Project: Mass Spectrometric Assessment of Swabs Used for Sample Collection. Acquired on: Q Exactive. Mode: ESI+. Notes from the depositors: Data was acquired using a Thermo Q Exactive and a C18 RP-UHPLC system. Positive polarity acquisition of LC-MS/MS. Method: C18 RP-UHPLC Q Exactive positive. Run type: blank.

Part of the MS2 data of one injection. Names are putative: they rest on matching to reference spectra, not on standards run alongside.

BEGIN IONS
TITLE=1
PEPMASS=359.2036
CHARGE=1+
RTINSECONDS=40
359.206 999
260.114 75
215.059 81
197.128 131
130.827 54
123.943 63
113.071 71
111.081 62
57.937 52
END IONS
No annotation.

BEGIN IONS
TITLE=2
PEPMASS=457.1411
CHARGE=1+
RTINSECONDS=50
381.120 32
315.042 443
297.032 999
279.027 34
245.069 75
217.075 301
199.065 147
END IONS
Unassigned.

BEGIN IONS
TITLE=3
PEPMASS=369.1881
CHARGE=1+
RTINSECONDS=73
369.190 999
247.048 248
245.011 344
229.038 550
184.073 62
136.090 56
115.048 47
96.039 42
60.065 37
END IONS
Unknown.

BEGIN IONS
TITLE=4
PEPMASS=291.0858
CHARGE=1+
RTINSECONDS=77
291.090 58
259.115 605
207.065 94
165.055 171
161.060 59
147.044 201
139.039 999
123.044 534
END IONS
Fragments: 207.065 C11H11O4+, 165.055 C9H9O3+, 161.060 C10H9O2+, 147.044 C9H7O2+, 139.039 C7H7O3+, 123.044 C7H7O2+. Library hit: epicatechin; C15H14O6; [M+H]+; Oc1cc(O)c2c(c1)OC(c1ccc(O)c(O)c1)C(O)C2. Could also be 3`,4,4`,5,7-Pentahydroxyflavan (Oc1cc(O)c2c(c1)OC(c1ccc(O)c(O)c1)CC2O).

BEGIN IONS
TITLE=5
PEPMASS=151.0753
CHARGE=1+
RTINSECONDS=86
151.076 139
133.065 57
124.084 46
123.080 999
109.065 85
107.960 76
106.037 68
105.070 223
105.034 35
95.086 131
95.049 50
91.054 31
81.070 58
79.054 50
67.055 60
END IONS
Ion formula C9H11O2+; adduct and structure open. Confidence 1.00.

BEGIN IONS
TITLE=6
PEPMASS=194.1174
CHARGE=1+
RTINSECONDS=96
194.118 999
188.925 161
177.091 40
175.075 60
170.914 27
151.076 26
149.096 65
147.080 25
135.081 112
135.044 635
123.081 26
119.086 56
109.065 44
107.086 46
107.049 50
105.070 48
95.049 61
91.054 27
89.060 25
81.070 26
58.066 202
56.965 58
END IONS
Ion formula C11H16NO2+; adduct and structure open. Confidence 1.00.

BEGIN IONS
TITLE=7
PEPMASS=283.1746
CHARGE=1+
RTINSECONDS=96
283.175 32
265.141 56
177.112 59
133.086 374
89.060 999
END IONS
Peaks explained: 177.112 C8H17O4+, 133.086 C6H13O3+, 89.060 C4H9O2+. Putatively Hexaethylene glycol (C12H26O7, [M+H]+): OCCOCCOCCOCCOCCOCCO. Belongs to Organooxygen compounds.

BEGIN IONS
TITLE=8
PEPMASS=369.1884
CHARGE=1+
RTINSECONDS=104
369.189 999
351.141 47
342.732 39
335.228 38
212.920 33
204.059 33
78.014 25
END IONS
No annotation.

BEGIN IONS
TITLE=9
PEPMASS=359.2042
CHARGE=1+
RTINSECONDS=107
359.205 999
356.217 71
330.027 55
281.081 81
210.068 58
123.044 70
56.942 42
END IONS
Unassigned.

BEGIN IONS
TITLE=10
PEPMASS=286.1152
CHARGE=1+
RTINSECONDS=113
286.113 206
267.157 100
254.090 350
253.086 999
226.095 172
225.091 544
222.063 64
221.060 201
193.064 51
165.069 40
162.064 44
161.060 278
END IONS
No confident match or formula.

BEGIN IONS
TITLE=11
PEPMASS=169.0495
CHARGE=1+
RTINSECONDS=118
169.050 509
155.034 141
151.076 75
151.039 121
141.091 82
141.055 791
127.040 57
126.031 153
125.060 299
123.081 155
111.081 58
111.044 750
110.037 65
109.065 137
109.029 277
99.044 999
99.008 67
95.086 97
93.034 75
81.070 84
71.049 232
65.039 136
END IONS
Main product ions: 141.055 C7H9O3+, 111.044 C6H7O2+, 99.044 C5H7O2+. Ion formula C8H9O4+; adduct and structure open. Confidence 1.00.

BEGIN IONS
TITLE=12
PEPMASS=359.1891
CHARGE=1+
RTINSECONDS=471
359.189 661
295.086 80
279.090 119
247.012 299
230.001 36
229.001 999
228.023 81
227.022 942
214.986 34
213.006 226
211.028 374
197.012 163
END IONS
No annotation.

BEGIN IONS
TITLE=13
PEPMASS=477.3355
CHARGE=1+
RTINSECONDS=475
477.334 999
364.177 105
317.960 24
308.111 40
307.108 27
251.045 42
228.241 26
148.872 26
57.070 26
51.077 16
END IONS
Not annotated.

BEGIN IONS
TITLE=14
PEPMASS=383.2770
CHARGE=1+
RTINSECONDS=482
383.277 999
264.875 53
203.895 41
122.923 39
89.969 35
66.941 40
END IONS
Not annotated.
